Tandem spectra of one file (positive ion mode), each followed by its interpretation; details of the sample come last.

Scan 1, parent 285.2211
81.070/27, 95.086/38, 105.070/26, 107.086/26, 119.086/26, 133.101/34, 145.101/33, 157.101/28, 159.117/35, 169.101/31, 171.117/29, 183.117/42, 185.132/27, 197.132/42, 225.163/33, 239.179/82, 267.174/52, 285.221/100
The ion is C20H29O+. (p = 1.00). RT = 4.8 min.
Peak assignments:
- 81.070 C6H9+
- 95.086 C7H11+ loss of C13H18O
- 105.070 C8H9+ loss of C12H20O
- 107.086 C8H11+ loss of C12H18O
- 119.086 C9H11+ loss of C11H18O
- 169.101 C13H13+ loss of C7H16O
- 183.117 C14H15+ loss of C6H14O
- 185.132 C14H17+ loss of C6H12O
- 197.132 C15H17+ loss of C5H12O
- 225.163 C17H21+ loss of C3H8O
- 239.179 C18H23+ loss of C2H6O
- 285.221 C20H29O+ (precursor)

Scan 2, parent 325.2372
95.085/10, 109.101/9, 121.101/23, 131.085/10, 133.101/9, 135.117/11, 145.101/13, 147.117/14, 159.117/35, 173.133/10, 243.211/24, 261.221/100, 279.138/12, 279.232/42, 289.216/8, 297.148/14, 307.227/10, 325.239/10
Likely formula C19H32O4 ([M+H]+, ion C19H33O4+). (p = 0.75). RT = 4.8 min.
Peak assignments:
- 95.085 C7H11+
- 109.101 C8H13+
- 243.211 C18H27+ loss of CH6O4
- 261.221 C18H29O+ loss of CH2O2 + H2O
- 279.232 C18H31O2+ loss of CH2O2
- 289.216 C19H29O2+ loss of 2 H2O
- 307.227 C19H31O3+ loss of H2O
- 325.239 C19H33O4+ (precursor)

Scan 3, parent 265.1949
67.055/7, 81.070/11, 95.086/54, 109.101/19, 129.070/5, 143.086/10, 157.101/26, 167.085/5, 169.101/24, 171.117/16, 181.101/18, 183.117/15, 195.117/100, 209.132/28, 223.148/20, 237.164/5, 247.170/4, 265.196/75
The ion is C20H25+. (p = 1.00). RT = 5.0 min.
Peak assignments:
- 67.055 C5H7+ loss of C15H18
- 81.070 C6H9+ loss of C14H16
- 95.086 C7H11+ loss of C13H14
- 109.101 C8H13+ loss of C12H12
- 129.070 C10H9+ loss of C10H16
- 143.086 C11H11+ loss of C9H14
- 167.085 C13H11+ loss of C7H14
- 169.101 C13H13+ loss of C7H12
- 181.101 C14H13+ loss of C6H12
- 183.117 C14H15+ loss of C6H10
- 195.117 C15H15+ loss of C5H10
- 209.132 C16H17+ loss of C4H8
- 223.148 C17H19+ loss of C3H6
- 237.164 C18H21+ loss of C2H4
- 265.196 C20H25+ (precursor)
Ranked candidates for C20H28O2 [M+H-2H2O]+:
- C=C(C)c1ccc2c(c1)C(O)CC1C(C)(CO)CCCC21C, p=13%
- other, p=87%

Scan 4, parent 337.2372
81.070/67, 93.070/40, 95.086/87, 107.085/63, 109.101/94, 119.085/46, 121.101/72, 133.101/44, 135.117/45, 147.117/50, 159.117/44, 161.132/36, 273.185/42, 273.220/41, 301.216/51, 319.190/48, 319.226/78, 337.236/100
The ion is C20H33O4+. (p = 1.00). RT = 4.9 min.
Peak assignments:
- 81.070 C6H9+
- 93.070 C7H9+
- 95.086 C7H11+
- 107.085 C8H11+
- 109.101 C8H13+
- 119.085 C9H11+
- 161.132 C12H17+ loss of C8H16O4
- 273.185 C18H25O2+ loss of C2H8O2
- 273.220 C19H29O+ loss of CH2O2 + H2O
- 301.216 C20H29O2+ loss of 2 H2O
- 319.226 C20H31O3+ loss of H2O
- 337.236 C20H33O4+ (precursor)

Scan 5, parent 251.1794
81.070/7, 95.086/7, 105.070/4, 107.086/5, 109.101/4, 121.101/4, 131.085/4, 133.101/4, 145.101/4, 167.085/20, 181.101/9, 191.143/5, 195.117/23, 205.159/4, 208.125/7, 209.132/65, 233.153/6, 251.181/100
The ion is C19H23+. (p = 0.94). RT = 4.9 min.
Peak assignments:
- 81.070 C6H9+ loss of C13H14
- 95.086 C7H11+ loss of C12H12
- 105.070 C8H9+ loss of C11H14
- 107.086 C8H11+ loss of C11H12
- 109.101 C8H13+ loss of C11H10
- 167.085 C13H11+ loss of C6H12
- 181.101 C14H13+ loss of C5H10
- 195.117 C15H15+ loss of C4H8
- 208.125 C16H16+•
- 209.132 C16H17+ loss of C3H6
- 251.181 C19H23+ (precursor)

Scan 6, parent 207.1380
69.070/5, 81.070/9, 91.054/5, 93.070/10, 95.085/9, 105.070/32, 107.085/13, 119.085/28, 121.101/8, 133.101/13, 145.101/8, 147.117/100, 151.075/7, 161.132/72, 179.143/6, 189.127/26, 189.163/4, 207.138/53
The ion is C13H19O2+. (p = 1.00). RT = 4.7 min.
Peak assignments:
- 69.070 C5H9+ loss of C8H10O2
- 81.070 C6H9+ loss of C7H10O2
- 91.054 C7H7+ loss of C6H12O2
- 93.070 C7H9+ loss of C6H10O2
- 95.085 C7H11+ loss of C6H8O2
- 105.070 C8H9+ loss of C5H10O2
- 107.085 C8H11+ loss of C5H8O2
- 119.085 C9H11+ loss of C4H8O2
- 151.075 C9H11O2+ loss of C4H8
- 161.132 C12H17+ loss of CH2O2
- 179.143 C12H19O+ loss of CO
- 189.127 C13H17O+ loss of H2O
- 207.138 C13H19O2+ (precursor)

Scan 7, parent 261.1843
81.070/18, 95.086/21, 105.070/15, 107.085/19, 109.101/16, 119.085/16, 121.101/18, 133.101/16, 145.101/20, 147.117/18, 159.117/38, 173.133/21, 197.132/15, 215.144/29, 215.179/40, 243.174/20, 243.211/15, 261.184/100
The ion is C17H25O2+. (p = 1.00). RT = 4.9 min.
Peak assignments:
- 81.070 C6H9+ loss of C11H16O2
- 95.086 C7H11+ loss of C10H14O2
- 105.070 C8H9+ loss of C9H16O2
- 107.085 C8H11+ loss of C9H14O2
- 109.101 C8H13+ loss of C9H12O2
- 119.085 C9H11+ loss of C8H14O2
- 197.132 C15H17+ loss of C2H8O2
- 215.144 C15H19O+ loss of C2H6O
- 215.179 C16H23+ loss of CH2O2
- 243.174 C17H23O+ loss of H2O
- 261.184 C17H25O2+ (precursor)

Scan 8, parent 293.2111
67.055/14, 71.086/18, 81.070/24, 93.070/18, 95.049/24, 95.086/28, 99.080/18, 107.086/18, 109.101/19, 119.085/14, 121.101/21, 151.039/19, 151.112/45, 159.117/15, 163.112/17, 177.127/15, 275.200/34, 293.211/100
The ion is C18H29O3+. (p = 1.00). RT = 4.7 min.
Peak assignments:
- 67.055 C5H7+
- 71.086 C5H11+
- 81.070 C6H9+
- 93.070 C7H9+
- 95.049 C6H7O+ loss of C12H22O2
- 95.086 C7H11+ loss of C11H18O3
- 99.080 C6H11O+ loss of C12H18O2
- 107.086 C8H11+ loss of C10H18O3
- 109.101 C8H13+ loss of C10H16O3
- 119.085 C9H11+ loss of C9H18O3
- 151.039 C8H7O3+ loss of C10H22
- 151.112 C10H15O+ loss of C8H14O2
- 163.112 C11H15O+ loss of C7H14O2
- 177.127 C12H17O+ loss of C6H12O2
- 275.200 C18H27O2+ loss of H2O
- 293.211 C18H29O3+ (precursor)

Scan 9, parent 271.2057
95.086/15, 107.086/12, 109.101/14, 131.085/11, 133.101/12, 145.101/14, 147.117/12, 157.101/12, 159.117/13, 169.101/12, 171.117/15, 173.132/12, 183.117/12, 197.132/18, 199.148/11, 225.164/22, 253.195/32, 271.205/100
The ion is C19H27O+. (p = 1.00). RT = 4.7 min.
Peak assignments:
- 95.086 C7H11+ loss of C12H16O
- 107.086 C8H11+ loss of C11H16O
- 109.101 C8H13+ loss of C11H14O
- 169.101 C13H13+ loss of C6H14O
- 183.117 C14H15+ loss of C5H12O
- 197.132 C15H17+ loss of C4H10O
- 199.148 C15H19+ loss of C4H8O
- 225.164 C17H21+ loss of C2H6O
- 253.195 C19H25+ loss of H2O
- 271.205 C19H27O+ (precursor)

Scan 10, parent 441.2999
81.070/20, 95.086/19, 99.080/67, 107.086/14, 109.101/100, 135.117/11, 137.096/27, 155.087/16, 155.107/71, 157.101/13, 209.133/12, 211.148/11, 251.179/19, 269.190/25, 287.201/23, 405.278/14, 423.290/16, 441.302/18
The ion is C28H41O4+. (p = 0.99). RT = 4.7 min.
Peak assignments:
- 81.070 C6H9+
- 95.086 C7H11+
- 99.080 C6H11O+
- 107.086 C8H11+
- 109.101 C8H13+
- 137.096 C9H13O+
- 155.107 C9H15O2+
- 209.133 C16H17+
- 211.148 C16H19+
- 251.179 C19H23+ loss of C9H18O4
- 269.190 C19H25O+ loss of C9H16O3
- 287.201 C19H27O2+ loss of C9H14O2
- 405.278 C28H37O2+ loss of 2 H2O
- 423.290 C28H39O3+ loss of H2O
- 441.302 C28H41O4+ (precursor)

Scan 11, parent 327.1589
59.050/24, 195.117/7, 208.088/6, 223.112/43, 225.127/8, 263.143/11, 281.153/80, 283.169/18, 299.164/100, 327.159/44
The ion is C20H23O4+. (p = 1.00). RT = 4.8 min.
Peak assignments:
- 59.050 C3H7O+
- 195.117 C15H15+ loss of C5H8O4
- 223.112 C16H15O+ loss of C4H8O3
- 225.127 C16H17O+ loss of C4H6O3
- 263.143 C19H19O+ loss of CH2O2 + H2O
- 281.153 C19H21O2+ loss of CH2O2
- 283.169 C19H23O2+ loss of CO2
- 299.164 C19H23O3+ loss of CO
- 327.159 C20H23O4+ (precursor)
Ranked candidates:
- CC12CCCC3(C)C1=C(OC2=O)C(=O)c1cc(C(C)(C)O)ccc13 as [M+H]+, p=32%
- Cc1c2c3c(cc(=O)c1C)CCC14C(=O)OC(CC1C)C(C2)C34O as [M+H]+, p=6%
- CC1(C(=O)O)CCCC2(C)C1=C(O)C(=O)c1cc(C(C)(C)O)ccc12 as [M+H-H2O]+, p=5%
- Cc1cc(=O)c(C)c2c3c1CC1C4CC(C)C(CC2)(C(=O)O4)C31O as [M+H]+, p=5%
- other, p=52%

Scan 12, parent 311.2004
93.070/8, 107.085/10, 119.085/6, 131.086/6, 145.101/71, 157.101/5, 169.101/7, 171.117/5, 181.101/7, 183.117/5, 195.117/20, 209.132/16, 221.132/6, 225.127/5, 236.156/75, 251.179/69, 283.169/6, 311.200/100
The ion is C21H27O2+. (p = 1.00). RT = 5.1 min.
Peak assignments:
- 93.070 C7H9+
- 107.085 C8H11+
- 119.085 C9H11+ loss of C12H16O2
- 169.101 C13H13+ loss of C8H14O2
- 181.101 C14H13+ loss of C7H14O2
- 183.117 C14H15+ loss of C7H12O2
- 195.117 C15H15+ loss of C6H12O2
- 209.132 C16H17+ loss of C5H10O2
- 221.132 C17H17+ loss of C4H10O2
- 225.127 C16H17O+ loss of C5H10O
- 236.156 C18H20+•
- 251.179 C19H23+ loss of C2H4O2
- 283.169 C19H23O2+ loss of C2H4
- 311.200 C21H27O2+ (precursor)

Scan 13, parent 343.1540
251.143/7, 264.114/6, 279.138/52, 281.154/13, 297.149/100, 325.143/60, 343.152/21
The ion is C20H23O5+. (p = 1.00). RT = 4.8 min.
Peak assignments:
- 251.143 C18H19O+ loss of C2H4O4
- 279.138 C19H19O2+ loss of CH2O2 + H2O
- 281.154 C19H21O2+ loss of CH2O3
- 297.149 C19H21O3+ loss of CH2O2
- 325.143 C20H21O4+ loss of H2O
- 343.152 C20H23O5+ (precursor)

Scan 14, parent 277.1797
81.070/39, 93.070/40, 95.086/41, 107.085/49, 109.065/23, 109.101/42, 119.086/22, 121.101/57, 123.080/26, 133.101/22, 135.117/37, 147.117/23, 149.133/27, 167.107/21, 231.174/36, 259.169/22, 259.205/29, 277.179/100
The ion is C17H25O3+. (p = 1.00). RT = 5.1 min.
Peak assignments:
- 81.070 C6H9+ loss of C11H16O3
- 93.070 C7H9+ loss of C10H16O3
- 95.086 C7H11+ loss of C10H14O3
- 107.085 C8H11+ loss of C9H14O3
- 109.065 C7H9O+ loss of C10H16O2
- 109.101 C8H13+ loss of C9H12O3
- 119.086 C9H11+ loss of C8H14O3
- 123.080 C8H11O+ loss of C9H14O2
- 149.133 C11H17+ loss of C6H8O3
- 167.107 C10H15O2+ loss of C7H10O
- 231.174 C16H23O+ loss of CH2O2
- 259.169 C17H23O2+ loss of H2O
- 277.179 C17H25O3+ (precursor)

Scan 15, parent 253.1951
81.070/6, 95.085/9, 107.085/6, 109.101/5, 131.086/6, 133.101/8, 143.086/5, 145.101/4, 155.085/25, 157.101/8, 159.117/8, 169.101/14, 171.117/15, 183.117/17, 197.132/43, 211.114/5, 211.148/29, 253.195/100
The ion is C19H25+. (p = 1.00). RT = 4.8 min.
Peak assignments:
- 81.070 C6H9+ loss of C13H16
- 95.085 C7H11+ loss of C12H14
- 107.085 C8H11+ loss of C11H14
- 109.101 C8H13+ loss of C11H12
- 143.086 C11H11+ loss of C8H14
- 155.085 C12H11+ loss of C7H14
- 169.101 C13H13+ loss of C6H12
- 183.117 C14H15+ loss of C5H10
- 197.132 C15H17+ loss of C4H8
- 211.148 C16H19+ loss of C3H6
- 253.195 C19H25+ (precursor)

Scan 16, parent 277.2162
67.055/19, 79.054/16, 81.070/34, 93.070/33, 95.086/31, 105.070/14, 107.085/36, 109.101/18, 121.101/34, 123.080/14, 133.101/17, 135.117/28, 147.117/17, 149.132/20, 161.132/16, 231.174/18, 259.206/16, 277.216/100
The ion is C18H29O2+. (p = 1.00). RT = 4.9 min.
Peak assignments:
- 67.055 C5H7+
- 79.054 C6H7+ loss of C12H22O2
- 81.070 C6H9+ loss of C12H20O2
- 93.070 C7H9+ loss of C11H20O2
- 95.086 C7H11+ loss of C11H18O2
- 105.070 C8H9+ loss of C10H20O2
- 107.085 C8H11+ loss of C10H18O2
- 109.101 C8H13+ loss of C10H16O2
- 123.080 C8H11O+ loss of C10H18O
- 149.132 C11H17+ loss of C7H12O2
- 161.132 C12H17+ loss of C6H12O2
- 231.174 C16H23O+ loss of C2H6O
- 259.206 C18H27O+ loss of H2O
- 277.216 C18H29O2+ (precursor)

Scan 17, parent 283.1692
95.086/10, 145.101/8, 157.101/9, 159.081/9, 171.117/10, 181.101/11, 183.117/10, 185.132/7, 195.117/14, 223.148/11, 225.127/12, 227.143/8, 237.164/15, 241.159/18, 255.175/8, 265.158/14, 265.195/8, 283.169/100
The ion is C19H23O2+. (p = 1.00) Possibly an in-source product of scan 11. RT = 4.8 min.
Peak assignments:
- 95.086 C7H11+ loss of C12H12O2
- 159.081 C11H11O+ loss of C8H12O
- 181.101 C14H13+ loss of C5H10O2
- 183.117 C14H15+ loss of C5H8O2
- 185.132 C14H17+ loss of C5H6O2
- 195.117 C15H15+ loss of C4H8O2
- 223.148 C17H19+ loss of C2H4O2
- 225.127 C16H17O+ loss of C3H6O
- 227.143 C16H19O+ loss of C3H4O
- 237.164 C18H21+ loss of CH2O2
- 241.159 C17H21O+ loss of C2H2O
- 255.175 C18H23O+ loss of CO
- 265.158 C19H21O+ loss of H2O
- 283.169 C19H23O2+ (precursor)

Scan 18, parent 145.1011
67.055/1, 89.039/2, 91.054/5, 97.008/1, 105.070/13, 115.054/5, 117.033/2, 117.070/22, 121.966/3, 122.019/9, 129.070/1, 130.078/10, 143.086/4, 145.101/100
The ion is C11H13+. (p = 1.00). RT = 4.7 min.
Peak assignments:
- 67.055 C5H7+ loss of C6H6
- 89.039 C7H5+ loss of C4H8
- 91.054 C7H7+ loss of C4H6
- 105.070 C8H9+ loss of C3H4
- 115.054 C9H7+ loss of C2H6
- 117.070 C9H9+ loss of C2H4
- 129.070 C10H9+ loss of CH4
- 130.078 C10H10+•

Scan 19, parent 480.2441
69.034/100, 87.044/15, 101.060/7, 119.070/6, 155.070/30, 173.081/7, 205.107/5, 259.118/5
Likely formula C21H34O11 ([M+NH4]+, ion C21H38NO11+). Class: Carboxylic acids and derivatives. (p = 0.99). RT = 4.9 min.
Peak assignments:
- 69.034 C4H5O+
- 87.044 C4H7O2+
- 101.060 C5H9O2+
- 119.070 C5H11O3+
- 155.070 C8H11O3+
- 173.081 C8H13O4+
- 205.107 C9H17O5+
- 259.118 C12H19O6+
Ranked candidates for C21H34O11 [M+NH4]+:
- COC(=O)CC(C)OC(=O)CC(C)OC(=O)CC(C)OC(=O)CC(C)OC(=O)CC(C)O (in silico), p=20%
- other, p=80%

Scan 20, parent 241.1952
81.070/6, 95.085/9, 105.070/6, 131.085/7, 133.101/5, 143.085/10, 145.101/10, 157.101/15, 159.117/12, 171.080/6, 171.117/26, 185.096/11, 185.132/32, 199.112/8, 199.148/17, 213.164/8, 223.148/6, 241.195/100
The ion is C18H25+. (p = 1.00). RT = 5.0 min.
Peak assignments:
- 81.070 C6H9+ loss of C12H16
- 95.085 C7H11+ loss of C11H14
- 105.070 C8H9+ loss of C10H16
- 143.085 C11H11+ loss of C7H14
- 185.132 C14H17+ loss of C4H8
- 199.148 C15H19+ loss of C3H6
- 213.164 C16H21+ loss of C2H4
- 241.195 C18H25+ (precursor)

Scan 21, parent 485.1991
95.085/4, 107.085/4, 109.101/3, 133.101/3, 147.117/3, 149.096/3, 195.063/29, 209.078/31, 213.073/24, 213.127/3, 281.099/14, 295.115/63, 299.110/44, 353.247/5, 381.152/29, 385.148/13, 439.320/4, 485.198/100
Likely formula C21H34O11 ([M+Na]+, ion C21H34NaO11+). Class: Carboxylic acids and derivatives. (p = 0.97). RT = 4.9 min.
Peak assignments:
- 95.085 C7H11+
- 107.085 C8H11+
- 109.101 C8H13+
- 149.096 C10H13O+
- 195.063 C8H12NaO4+
- 209.078 C9H14NaO4+
- 213.073 C8H14NaO5+
- 213.127 C15H17O+
- 281.099 C12H18NaO6+
- 295.115 C13H20NaO6+ loss of C8H14O5
- 299.110 C12H20NaO7+ loss of C9H14O4
- 381.152 C17H26NaO8+ loss of C4H8O3
- 385.148 C16H26NaO9+ loss of C5H8O2
- 485.198 C21H34NaO11+ (precursor)
Ranked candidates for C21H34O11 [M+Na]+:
- COC(=O)CC(C)OC(=O)CC(C)OC(=O)CC(C)OC(=O)CC(C)OC(=O)CC(C)O (in silico), p=23%
- other, p=77%

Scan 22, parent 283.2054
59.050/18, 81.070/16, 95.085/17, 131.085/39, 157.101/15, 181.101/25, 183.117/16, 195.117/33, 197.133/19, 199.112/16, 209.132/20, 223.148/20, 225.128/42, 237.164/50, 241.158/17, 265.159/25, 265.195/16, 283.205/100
The ion is C20H27O+. (p = 1.00). RT = 5.1 min.
Peak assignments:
- 59.050 C3H7O+
- 81.070 C6H9+
- 95.085 C7H11+ loss of C13H16O
- 181.101 C14H13+ loss of C6H14O
- 183.117 C14H15+ loss of C6H12O
- 195.117 C15H15+ loss of C5H12O
- 197.133 C15H17+ loss of C5H10O
- 199.112 C14H15O+ loss of C6H12
- 209.132 C16H17+ loss of C4H10O
- 223.148 C17H19+ loss of C3H8O
- 225.128 C16H17O+ loss of C4H10
- 237.164 C18H21+ loss of C2H6O
- 241.158 C17H21O+ loss of C3H6
- 265.195 C20H25+ loss of H2O
- 283.205 C20H27O+ (precursor)

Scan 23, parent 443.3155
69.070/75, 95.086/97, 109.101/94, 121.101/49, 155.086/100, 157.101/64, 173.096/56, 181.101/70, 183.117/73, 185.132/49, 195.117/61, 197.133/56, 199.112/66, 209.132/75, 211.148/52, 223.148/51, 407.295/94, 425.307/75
The ion is C28H43O4+. Class: Steroids and steroid derivatives. (p = 1.00). RT = 4.8 min.
Peak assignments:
- 69.070 C5H9+
- 95.086 C7H11+
- 109.101 C8H13+
- 155.086 C12H11+
- 173.096 C12H13O+
- 181.101 C14H13+
- 183.117 C14H15+
- 185.132 C14H17+
- 195.117 C15H15+
- 197.133 C15H17+
- 199.112 C14H15O+
- 209.132 C16H17+
- 211.148 C16H19+
- 223.148 C17H19+
- 407.295 C28H39O2+ loss of 2 H2O

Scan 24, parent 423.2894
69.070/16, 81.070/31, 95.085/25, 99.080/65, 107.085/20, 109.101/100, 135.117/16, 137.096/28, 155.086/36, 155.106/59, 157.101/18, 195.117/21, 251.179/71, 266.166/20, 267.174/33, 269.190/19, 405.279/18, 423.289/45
The ion is C28H39O3+. (p = 0.98). RT = 4.7 min.
Peak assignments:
- 69.070 C5H9+
- 81.070 C6H9+
- 95.085 C7H11+
- 99.080 C6H11O+
- 107.085 C8H11+
- 109.101 C8H13+
- 137.096 C9H13O+
- 155.086 C12H11+
- 155.106 C9H15O2+
- 195.117 C15H15+
- 251.179 C19H23+ loss of C9H16O3
- 266.166 C19H22O+•
- 267.174 C19H23O+ loss of C9H16O2
- 269.190 C19H25O+ loss of C9H14O2
- 405.279 C28H37O2+ loss of H2O
- 423.289 C28H39O3+ (precursor)

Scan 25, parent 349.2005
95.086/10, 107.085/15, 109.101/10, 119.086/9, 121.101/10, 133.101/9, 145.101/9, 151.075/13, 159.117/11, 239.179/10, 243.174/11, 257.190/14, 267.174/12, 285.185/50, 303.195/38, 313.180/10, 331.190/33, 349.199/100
Likely formula C20H28O5 ([M+H]+, ion C20H29O5+). (p = 0.90). RT = 4.6 min.
Peak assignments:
- 95.086 C7H11+
- 107.085 C8H11+
- 109.101 C8H13+
- 119.086 C9H11+
- 151.075 C9H11O2+ loss of C11H18O3
- 239.179 C18H23+ loss of C2H6O5
- 243.174 C17H23O+ loss of C3H6O4
- 257.190 C18H25O+ loss of C2H4O4
- 267.174 C19H23O+ loss of CH6O4
- 285.185 C19H25O2+ loss of CH2O2 + H2O
- 303.195 C19H27O3+ loss of CH2O2
- 313.180 C20H25O3+ loss of 2 H2O
- 331.190 C20H27O4+ loss of H2O
- 349.199 C20H29O5+ (precursor)

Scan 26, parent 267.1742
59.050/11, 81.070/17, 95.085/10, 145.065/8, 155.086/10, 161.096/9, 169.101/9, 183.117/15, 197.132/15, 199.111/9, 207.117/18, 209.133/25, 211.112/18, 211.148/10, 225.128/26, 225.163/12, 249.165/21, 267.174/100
The ion is C19H23O+. (p = 1.00). RT = 4.9 min.
Peak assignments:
- 59.050 C3H7O+
- 81.070 C6H9+ loss of C13H14O
- 95.085 C7H11+ loss of C12H12O
- 145.065 C10H9O+ loss of C9H14
- 155.086 C12H11+ loss of C7H12O
- 161.096 C11H13O+ loss of C8H10
- 169.101 C13H13+ loss of C6H10O
- 183.117 C14H15+ loss of C5H8O
- 197.132 C15H17+ loss of C4H6O
- 199.111 C14H15O+ loss of C5H8
- 207.117 C16H15+ loss of C3H8O
- 209.133 C16H17+ loss of C3H6O
- 211.112 C15H15O+ loss of C4H8
- 211.148 C16H19+ loss of C3H4O
- 225.128 C16H17O+ loss of C3H6
- 225.163 C17H21+ loss of C2H2O
- 249.165 C19H21+ loss of H2O
- 267.174 C19H23O+ (precursor)

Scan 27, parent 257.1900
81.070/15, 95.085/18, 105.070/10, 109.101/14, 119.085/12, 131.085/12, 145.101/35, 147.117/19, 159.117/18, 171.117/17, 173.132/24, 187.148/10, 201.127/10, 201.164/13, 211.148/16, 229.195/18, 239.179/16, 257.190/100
The ion is C18H25O+. (p = 1.00). RT = 4.7 min.
Peak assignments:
- 81.070 C6H9+ loss of C12H16O
- 95.085 C7H11+ loss of C11H14O
- 105.070 C8H9+ loss of C10H16O
- 109.101 C8H13+ loss of C10H12O
- 119.085 C9H11+ loss of C9H14O
- 187.148 C14H19+ loss of C4H6O
- 201.127 C14H17O+ loss of C4H8
- 201.164 C15H21+ loss of C3H4O
- 211.148 C16H19+ loss of C2H6O
- 229.195 C17H25+ loss of CO
- 239.179 C18H23+ loss of H2O
- 257.190 C18H25O+ (precursor)

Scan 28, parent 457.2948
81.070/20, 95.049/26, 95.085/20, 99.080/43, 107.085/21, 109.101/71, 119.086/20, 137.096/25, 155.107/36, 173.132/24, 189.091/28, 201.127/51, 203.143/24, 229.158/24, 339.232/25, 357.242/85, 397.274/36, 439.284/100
The ion is C28H41O5+. (p = 1.00). RT = 4.9 min.
Peak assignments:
- 81.070 C6H9+
- 95.049 C6H7O+
- 95.085 C7H11+
- 99.080 C6H11O+
- 107.085 C8H11+
- 109.101 C8H13+
- 119.086 C9H11+
- 137.096 C9H13O+
- 155.107 C9H15O2+
- 189.091 C12H13O2+
- 201.127 C14H17O+
- 203.143 C14H19O+
- 229.158 C16H21O+
- 339.232 C23H31O2+ loss of C5H10O3
- 357.242 C23H33O3+ loss of C5H8O2
- 397.274 C26H37O3+ loss of C2H4O2
- 439.284 C28H39O4+ loss of H2O

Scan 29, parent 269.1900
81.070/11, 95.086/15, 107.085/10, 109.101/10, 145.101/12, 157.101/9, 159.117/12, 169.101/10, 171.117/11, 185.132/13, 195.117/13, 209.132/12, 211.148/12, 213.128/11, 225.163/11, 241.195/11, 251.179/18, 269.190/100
The ion is C19H25O+. (p = 1.00) May be an in-source fragment of scan 24. RT = 4.7 min.
Peak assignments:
- 81.070 C6H9+ loss of C13H16O
- 95.086 C7H11+ loss of C12H14O
- 107.085 C8H11+ loss of C11H14O
- 109.101 C8H13+ loss of C11H12O
- 169.101 C13H13+ loss of C6H12O
- 185.132 C14H17+ loss of C5H8O
- 195.117 C15H15+ loss of C4H10O
- 209.132 C16H17+ loss of C3H8O
- 211.148 C16H19+ loss of C3H6O
- 213.128 C15H17O+ loss of C4H8
- 225.163 C17H21+ loss of C2H4O
- 241.195 C18H25+ loss of CO
- 251.179 C19H23+ loss of H2O
- 269.190 C19H25O+ (precursor)

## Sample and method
Source given for the study: environmental samples
Instrument: Q Exactive
Preparation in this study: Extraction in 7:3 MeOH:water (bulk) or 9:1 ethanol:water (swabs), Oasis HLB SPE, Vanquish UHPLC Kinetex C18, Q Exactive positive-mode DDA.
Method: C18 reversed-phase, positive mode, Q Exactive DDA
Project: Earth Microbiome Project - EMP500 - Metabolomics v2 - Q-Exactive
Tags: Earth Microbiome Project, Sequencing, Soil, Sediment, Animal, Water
